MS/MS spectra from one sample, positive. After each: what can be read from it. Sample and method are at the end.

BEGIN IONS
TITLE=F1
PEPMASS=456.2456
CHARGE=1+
456.2452 10 C20H34N5O7+ (precursor)
325.1516 3
302.1717 17 C13H24N3O5+
244.1306 2
189.1240 2
171.0769 6 C7H11N2O3+
155.0817 56 C7H11N2O2+
127.0868 100 C6H11N2O+
86.0603 12 C4H8NO+
70.0656 63 C4H8N+
END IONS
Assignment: Likely formula C20H33N5O7 ([M+H]+, ion C20H34N5O7+). Likely class: Polypeptides. Elutes at 146 s.
Ranked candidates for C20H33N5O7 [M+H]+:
  9% CC(C)CC(NC(=O)CNC(=O)C1CC(O)CN1C(=O)C1CCCN1C(=O)CN)C(=O)O (in silico)
  4% CCC(C)C(NC(=O)CNC(=O)C1CC(O)CN1C(=O)C1CCCN1C(=O)CN)C(=O)O (in silico)
  87% something else

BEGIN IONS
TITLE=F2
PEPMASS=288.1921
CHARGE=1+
288.1953 4 C13H26N3O4+ (precursor)
189.1237 28 C8H17N2O3+ loss of C5H9NO
171.1135 3
157.0975 19 C7H13N2O2+
143.1182 12 C7H15N2O+
132.1021 18 C6H14NO2+
129.1027 8 C6H13N2O+
86.0967 26 C5H12N+
72.0812 100 C4H10N+
55.0548 5 C4H7+
END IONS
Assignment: Likely formula C13H25N3O4 ([M+H]+, ion C13H26N3O4+). Likely class: Polypeptides. Elutes at 147 s.
Ranked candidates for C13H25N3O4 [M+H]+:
  36% Val-Gly-Ile, CCC(C)C(NC(=O)CNC(=O)C(N)C(C)C)C(=O)O
  9% Val-Gly-Leu, CC(C)CC(NC(=O)CNC(=O)C(N)C(C)C)C(=O)O
  55% something else

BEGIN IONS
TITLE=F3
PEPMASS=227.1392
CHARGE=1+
227.1393 100 C11H19N2O3+ (precursor)
209.1645 3
209.1280 4
208.9444 3
199.1444 5 C10H19N2O2+ loss of CO
114.0913 6 C6H12NO+
114.0551 3 C5H8NO2+
100.1119 8
86.0967 22 C5H12N+
86.0603 30 C4H8NO+
END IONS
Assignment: C11H18N2O3, [M+H]+: cyclo(L-Leu-L-4-Hyp) or an isomer (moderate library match). CC(C)CC1NC(=O)C2CC(O)CN2C1=O. (Organic acids and derivatives > Carboxylic acids and derivatives). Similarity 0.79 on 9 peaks. Elutes at 148 s.

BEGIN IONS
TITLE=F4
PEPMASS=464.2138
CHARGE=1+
260.1246 100 C10H18N3O5+
196.8616 2
177.1018 14 C10H13N2O+
171.0766 24 C7H11N2O3+
147.0760 5 C5H11N2O3+
143.0812 14 C6H11N2O2+
120.0809 12 C8H10N+
86.0602 58 C4H8NO+
70.0655 4
68.0499 3
END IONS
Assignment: Likely formula C21H29N5O7 ([M+H]+, ion C21H30N5O7+). Likely class: Carboxylic acids and derivatives. Elutes at 151 s.
Ranked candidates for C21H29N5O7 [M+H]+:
  22% CC(NC(=O)CNC(=O)C1CC(O)CN1C(=O)C(Cc1ccccc1)NC(=O)CN)C(=O)O (in silico)
  78% something else

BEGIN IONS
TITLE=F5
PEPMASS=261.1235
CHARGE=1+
261.1238 100 C14H17N2O3+ (precursor)
233.1289 9 C13H17N2O2+ loss of CO
197.1288 8
155.0817 15 C7H11N2O2+ (piece *C1N=C(O)C2CCCN2C1=O)
154.0739 6
147.0444 6 C9H7O2+
136.0759 92 C8H10NO+ tyrosine immonium
107.0493 26 C7H7O+ hydroxybenzyl
98.0602 16 C5H8NO+
70.0656 84 C4H8N+ pyrrolinium (proline/pyrrolidine immonium)
END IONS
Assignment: Putatively cyclo(tyrosyl-prolyl) (C14H16N2O3, [M+H]+): O=C1C(Cc2ccc(O)cc2)N=C(O)C2CCCN12. Compound class: Carboxylic acids and derivatives. Elutes at 151 s.

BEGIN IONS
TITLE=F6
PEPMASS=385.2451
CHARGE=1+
385.2433 4 C18H33N4O5+ (precursor)
272.1608 16 C12H22N3O4+
268.1662 3
215.1395 100 C10H19N2O3+
169.1338 8 C9H17N2O+
155.0817 22 C7H11N2O2+
127.0868 25 C6H11N2O+
86.0966 17 C5H12N+
72.0813 4
70.0655 64 C4H8N+
END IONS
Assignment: Likely formula C18H32N4O5 ([M+H]+, ion C18H33N4O5+). Likely class: Polypeptides. Elutes at 151 s.
Ranked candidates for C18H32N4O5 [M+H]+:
  11% CC(C)CC(N)C(=O)NCC(=O)N1CCCC1C(=O)NC(C(=O)O)C(C)C (in silico)
  9% CCC(C)C(N)C(=O)NCC(=O)N1CCCC1C(=O)NC(C(=O)O)C(C)C (in silico)
  80% something else

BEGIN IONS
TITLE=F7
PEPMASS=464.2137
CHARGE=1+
260.1247 100 C10H18N3O5+
177.1027 10 C10H13N2O+
171.0767 28 C7H11N2O3+
147.0764 6 C5H11N2O3+
143.0818 15 C6H11N2O2+
120.0809 12 C8H10N+
86.0603 57 C4H8NO+
74.0969 2
68.0499 4 C4H6N+
END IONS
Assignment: Likely formula C21H29N5O7 ([M+H]+, ion C21H30N5O7+). Likely class: Carboxylic acids and derivatives. Elutes at 156 s.
Ranked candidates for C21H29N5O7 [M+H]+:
  22% CC(NC(=O)CNC(=O)C1CC(O)CN1C(=O)C(Cc1ccccc1)NC(=O)CN)C(=O)O (in silico)
  78% something else

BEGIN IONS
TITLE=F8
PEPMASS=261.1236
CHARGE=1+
261.1237 100 C14H17N2O3+ (precursor)
233.1288 9 C13H17N2O2+ loss of CO
155.0817 14 C7H11N2O2+ (piece *C1N=C(O)C2CCCN2C1=O)
154.0738 5
147.0443 5 C9H7O2+
136.0759 87 C8H10NO+ tyrosine immonium
113.0711 3 C5H9N2O+
107.0492 22 C7H7O+ hydroxybenzyl
98.0602 14 C5H8NO+
70.0655 74 C4H8N+ pyrrolinium (proline/pyrrolidine immonium)
END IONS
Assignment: C14H16N2O3, seen as [M+H]+. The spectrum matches cyclo(tyrosyl-prolyl), O=C1C(Cc2ccc(O)cc2)N=C(O)C2CCCN12 (MSI level 2). Belongs to Organic acids and derivatives > Carboxylic acids and derivatives. Elutes at 156 s.

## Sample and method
Sample origin: Bifidobacterium kashiwanohense
Acquired on: Q Exactive
Preparation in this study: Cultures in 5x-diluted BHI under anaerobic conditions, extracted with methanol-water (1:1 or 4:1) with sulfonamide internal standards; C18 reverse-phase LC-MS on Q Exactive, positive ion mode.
Setting: anaerobic culture
Medium: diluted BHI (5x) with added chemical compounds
Extract: methanol-water (1:1)
Method: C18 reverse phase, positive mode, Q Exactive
Time: 120 h
Project: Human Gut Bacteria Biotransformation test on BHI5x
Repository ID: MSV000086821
